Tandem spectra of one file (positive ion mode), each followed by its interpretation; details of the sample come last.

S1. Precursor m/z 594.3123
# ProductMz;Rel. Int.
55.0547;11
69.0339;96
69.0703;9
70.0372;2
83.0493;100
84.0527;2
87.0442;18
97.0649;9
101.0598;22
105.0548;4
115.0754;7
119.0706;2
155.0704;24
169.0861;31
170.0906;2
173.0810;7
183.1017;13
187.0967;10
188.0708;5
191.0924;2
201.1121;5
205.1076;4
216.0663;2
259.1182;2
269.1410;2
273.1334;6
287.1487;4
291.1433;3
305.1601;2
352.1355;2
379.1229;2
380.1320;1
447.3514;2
Likely formula C27H44O13 ([M+NH4]+, ion C27H48NO13+). Class: Carboxylic acids and derivatives. Retention 3.7 min.

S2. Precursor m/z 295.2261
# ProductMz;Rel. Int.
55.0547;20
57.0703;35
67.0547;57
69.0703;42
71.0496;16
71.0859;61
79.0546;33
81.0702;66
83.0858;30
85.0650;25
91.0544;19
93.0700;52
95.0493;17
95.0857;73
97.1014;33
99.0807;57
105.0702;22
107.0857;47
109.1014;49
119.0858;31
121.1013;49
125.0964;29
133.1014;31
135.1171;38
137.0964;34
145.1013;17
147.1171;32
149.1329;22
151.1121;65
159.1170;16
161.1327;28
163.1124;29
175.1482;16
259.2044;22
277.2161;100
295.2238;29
Peaks explained: 277.2161 C18H29O2+, 95.0857 C7H11+. The ion is C18H31O3+. Retention 3.7 min.

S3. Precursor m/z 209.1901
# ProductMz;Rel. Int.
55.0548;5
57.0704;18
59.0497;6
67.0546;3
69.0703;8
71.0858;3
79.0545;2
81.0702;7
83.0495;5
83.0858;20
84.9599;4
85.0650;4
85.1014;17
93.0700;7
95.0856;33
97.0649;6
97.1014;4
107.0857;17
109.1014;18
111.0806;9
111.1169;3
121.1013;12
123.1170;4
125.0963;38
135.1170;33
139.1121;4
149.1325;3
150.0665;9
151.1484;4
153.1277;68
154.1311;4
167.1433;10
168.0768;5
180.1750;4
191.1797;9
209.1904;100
Fragment formulas: 153.1277 C10H17O+, 135.1170 C10H15+, 125.0963 C8H13O+, 95.0856 C7H11+, 83.0858 C6H11+, 57.0704 C4H9+. The ion is C14H25O+. Retention 3.7 min.
Chance of each structure for C14H26O2 [M+H-H2O]+: 2,4,7,9-Tetramethyl-5-decyne-4,7-diol, CC(C)CC(C)(O)C#CC(C)(O)CC(C)C 0.30 | other 0.70

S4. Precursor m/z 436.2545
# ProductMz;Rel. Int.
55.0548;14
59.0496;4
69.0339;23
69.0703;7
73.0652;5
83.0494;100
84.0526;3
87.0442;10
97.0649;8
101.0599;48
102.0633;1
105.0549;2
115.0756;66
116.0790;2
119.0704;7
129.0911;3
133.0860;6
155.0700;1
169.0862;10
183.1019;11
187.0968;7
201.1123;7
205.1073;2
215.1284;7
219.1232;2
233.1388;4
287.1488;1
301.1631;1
Fragments: 183.1019 C10H15O3+, 115.0756 C6H11O2+, 101.0599 C5H9O2+, 83.0494 C5H7O+, 69.0339 C4H5O+, 55.0548 C4H7+. Likely formula C20H34O9 ([M+NH4]+, ion C20H38NO9+). Retention 3.7 min.

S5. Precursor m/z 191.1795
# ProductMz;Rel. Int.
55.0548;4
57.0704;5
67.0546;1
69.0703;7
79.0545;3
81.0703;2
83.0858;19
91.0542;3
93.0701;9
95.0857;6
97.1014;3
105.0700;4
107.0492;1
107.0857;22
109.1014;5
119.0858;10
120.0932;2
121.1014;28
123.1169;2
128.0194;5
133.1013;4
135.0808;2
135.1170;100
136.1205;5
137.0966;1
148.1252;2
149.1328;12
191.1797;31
The ion is C14H23+. Retention 3.7 min.

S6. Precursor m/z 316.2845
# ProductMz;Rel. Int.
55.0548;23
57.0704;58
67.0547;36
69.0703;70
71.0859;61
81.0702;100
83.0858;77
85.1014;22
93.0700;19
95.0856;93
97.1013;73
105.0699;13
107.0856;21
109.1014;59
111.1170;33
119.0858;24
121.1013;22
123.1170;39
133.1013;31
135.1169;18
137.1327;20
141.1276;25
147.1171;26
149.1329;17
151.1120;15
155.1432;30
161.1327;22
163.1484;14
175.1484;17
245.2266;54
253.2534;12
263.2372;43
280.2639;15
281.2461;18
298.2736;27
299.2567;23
Fragments: 97.1013 C7H13+, 95.0856 C7H11+, 83.0858 C6H11+, 81.0702 C6H9+. The ion is C18H38NO3+. Retention 3.8 min.

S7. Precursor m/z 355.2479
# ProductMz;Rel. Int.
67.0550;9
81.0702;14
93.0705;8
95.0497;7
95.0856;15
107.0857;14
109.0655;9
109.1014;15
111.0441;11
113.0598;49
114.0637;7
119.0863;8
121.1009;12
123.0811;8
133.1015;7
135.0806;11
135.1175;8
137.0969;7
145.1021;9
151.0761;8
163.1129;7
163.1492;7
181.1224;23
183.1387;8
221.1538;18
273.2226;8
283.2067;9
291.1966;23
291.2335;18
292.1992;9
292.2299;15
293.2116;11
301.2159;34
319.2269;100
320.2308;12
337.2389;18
Likely formula C20H34O5 ([M+H]+, ion C20H35O5+). Retention 3.8 min.

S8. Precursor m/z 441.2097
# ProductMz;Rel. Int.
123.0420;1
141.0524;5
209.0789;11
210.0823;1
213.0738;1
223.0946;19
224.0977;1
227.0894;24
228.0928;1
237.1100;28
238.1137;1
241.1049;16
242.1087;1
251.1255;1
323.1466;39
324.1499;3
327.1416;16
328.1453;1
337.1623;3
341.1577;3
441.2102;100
Likely formula C20H34O9 ([M+Na]+, ion C20H34NaO9+). Retention 3.8 min.

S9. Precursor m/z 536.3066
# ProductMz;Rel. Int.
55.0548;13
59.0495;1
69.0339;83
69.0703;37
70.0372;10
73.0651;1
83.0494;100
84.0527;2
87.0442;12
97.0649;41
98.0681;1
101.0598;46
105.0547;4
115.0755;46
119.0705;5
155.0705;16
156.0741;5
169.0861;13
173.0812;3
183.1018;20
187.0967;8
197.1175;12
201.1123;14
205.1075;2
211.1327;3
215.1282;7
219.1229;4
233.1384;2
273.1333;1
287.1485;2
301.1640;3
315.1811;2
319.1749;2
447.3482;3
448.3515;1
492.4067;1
Likely formula C25H42O11 ([M+NH4]+, ion C25H46NO11+). Class: Carboxylic acids and derivatives. Retention 3.8 min.

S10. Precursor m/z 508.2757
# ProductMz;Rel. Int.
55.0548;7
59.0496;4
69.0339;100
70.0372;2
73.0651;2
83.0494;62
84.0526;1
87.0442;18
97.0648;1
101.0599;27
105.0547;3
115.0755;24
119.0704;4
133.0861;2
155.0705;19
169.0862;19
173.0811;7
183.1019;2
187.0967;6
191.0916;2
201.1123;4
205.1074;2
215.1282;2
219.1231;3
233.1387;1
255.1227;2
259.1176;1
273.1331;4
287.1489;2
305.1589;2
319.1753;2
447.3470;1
Likely formula C23H38O11 ([M+NH4]+, ion C23H42NO11+). Class: Carboxylic acids and derivatives. Retention 3.8 min.

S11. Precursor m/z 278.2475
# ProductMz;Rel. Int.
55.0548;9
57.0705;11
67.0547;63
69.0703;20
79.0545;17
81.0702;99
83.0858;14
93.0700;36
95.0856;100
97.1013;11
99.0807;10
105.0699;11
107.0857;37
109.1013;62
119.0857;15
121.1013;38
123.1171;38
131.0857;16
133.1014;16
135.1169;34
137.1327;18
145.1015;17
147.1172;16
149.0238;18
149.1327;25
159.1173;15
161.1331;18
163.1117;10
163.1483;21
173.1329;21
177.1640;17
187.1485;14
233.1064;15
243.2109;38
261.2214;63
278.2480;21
The ion is C18H32NO+. Retention 3.8 min.

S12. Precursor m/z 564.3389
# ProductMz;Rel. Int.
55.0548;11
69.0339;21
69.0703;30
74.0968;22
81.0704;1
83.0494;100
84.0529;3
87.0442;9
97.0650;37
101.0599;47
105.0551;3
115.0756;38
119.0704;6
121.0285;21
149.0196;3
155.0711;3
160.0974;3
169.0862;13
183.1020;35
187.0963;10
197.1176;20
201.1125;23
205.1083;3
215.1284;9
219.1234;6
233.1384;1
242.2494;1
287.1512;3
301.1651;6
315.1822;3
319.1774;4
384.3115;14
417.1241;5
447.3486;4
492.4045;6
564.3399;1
Fragments: 115.0756 C6H11O2+, 101.0599 C5H9O2+, 97.0650 C6H9O+, 83.0494 C5H7O+. The ion is C27H50NO11+. Class: Carboxylic acids and derivatives. Retention 3.8 min.

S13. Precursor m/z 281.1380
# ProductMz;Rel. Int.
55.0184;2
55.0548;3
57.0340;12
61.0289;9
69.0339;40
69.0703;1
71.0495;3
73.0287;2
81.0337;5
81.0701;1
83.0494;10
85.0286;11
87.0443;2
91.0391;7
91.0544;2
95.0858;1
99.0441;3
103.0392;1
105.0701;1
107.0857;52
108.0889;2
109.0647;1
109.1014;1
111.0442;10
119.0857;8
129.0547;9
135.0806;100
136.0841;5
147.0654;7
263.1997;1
The ion is C15H21O5+. Retention 3.8 min.
Chance of each structure for C15H22O6 [M+H-H2O]+: Cc1ccc(C2OC(CO)C(O)C(C(O)CO)O2)cc1C 0.27 | Cc1ccc(C2OCC(O)C(C(O)C(O)CO)O2)cc1C 0.09 | Cc1ccc(C2OCC(O)C(C(O)C(O)CO)O2)c(C)c1 0.07 | other 0.57

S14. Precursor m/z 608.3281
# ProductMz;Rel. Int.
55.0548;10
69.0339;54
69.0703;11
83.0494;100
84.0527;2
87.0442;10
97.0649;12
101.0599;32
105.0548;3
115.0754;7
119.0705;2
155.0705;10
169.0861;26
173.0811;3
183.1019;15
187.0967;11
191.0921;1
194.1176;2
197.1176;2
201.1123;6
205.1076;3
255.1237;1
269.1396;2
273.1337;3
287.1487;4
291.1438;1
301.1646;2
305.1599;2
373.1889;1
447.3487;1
Main product ions: 83.0494 C5H7O+, 69.0339 C4H5O+. Likely formula C28H46O13 ([M+NH4]+, ion C28H50NO13+). Class: Carboxylic acids and derivatives. Retention 3.9 min.

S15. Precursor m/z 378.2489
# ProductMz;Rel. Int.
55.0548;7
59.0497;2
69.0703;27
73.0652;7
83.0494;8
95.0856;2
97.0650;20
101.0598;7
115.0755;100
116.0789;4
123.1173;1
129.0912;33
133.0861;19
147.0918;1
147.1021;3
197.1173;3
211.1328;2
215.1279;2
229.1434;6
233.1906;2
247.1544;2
Likely formula C18H32O7 ([M+NH4]+, ion C18H36NO7+). Retention 3.9 min.

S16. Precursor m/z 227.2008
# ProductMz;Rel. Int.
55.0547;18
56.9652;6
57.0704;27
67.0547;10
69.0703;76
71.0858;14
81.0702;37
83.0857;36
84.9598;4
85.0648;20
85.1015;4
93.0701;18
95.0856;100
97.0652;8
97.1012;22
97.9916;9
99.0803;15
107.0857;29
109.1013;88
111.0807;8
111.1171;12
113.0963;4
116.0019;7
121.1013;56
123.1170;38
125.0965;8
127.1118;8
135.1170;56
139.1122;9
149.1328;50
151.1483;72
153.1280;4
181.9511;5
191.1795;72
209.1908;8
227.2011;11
Fragment formulas: 191.1795 C14H23+, 151.1483 C11H19+, 121.1013 C9H13+, 109.1013 C8H13+, 95.0856 C7H11+, 69.0703 C5H9+. Likely formula C14H26O2 ([M+H]+, ion C14H27O2+). Retention 3.9 min.

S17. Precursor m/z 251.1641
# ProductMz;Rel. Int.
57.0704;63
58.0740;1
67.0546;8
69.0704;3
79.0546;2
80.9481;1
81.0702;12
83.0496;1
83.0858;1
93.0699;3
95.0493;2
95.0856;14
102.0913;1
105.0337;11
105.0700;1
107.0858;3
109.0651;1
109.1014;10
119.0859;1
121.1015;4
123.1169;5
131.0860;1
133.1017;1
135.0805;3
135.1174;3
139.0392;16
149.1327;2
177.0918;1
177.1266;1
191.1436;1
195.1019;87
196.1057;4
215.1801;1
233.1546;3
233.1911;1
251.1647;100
Likely formula C15H22O3 ([M+H]+, ion C15H23O3+). Retention 3.9 min.
Chance of each structure for C15H22O3 [M+H]+: 3,5-Di-Tert-Butyl-4-Hydroxybenzoic Acid, CC(C)(C)c1cc(C(=O)O)cc(C(C)(C)C)c1O 0.15 | other 0.85

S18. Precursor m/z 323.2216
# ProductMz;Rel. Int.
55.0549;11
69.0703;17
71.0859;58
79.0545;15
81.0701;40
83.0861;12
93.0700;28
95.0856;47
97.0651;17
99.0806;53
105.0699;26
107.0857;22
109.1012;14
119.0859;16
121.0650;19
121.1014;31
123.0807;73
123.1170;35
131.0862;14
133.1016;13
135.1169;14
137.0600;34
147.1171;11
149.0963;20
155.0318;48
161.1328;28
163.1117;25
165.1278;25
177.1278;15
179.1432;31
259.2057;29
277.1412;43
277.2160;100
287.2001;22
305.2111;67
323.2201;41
The ion is C19H31O4+. Retention 3.9 min.

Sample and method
Source given for the study: environmental samples
Mass spectrometer: Q Exactive
Preparation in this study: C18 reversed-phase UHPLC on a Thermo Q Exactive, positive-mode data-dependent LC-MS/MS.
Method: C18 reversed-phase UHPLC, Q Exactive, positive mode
Project: EMP 500 Metabolomics
Repository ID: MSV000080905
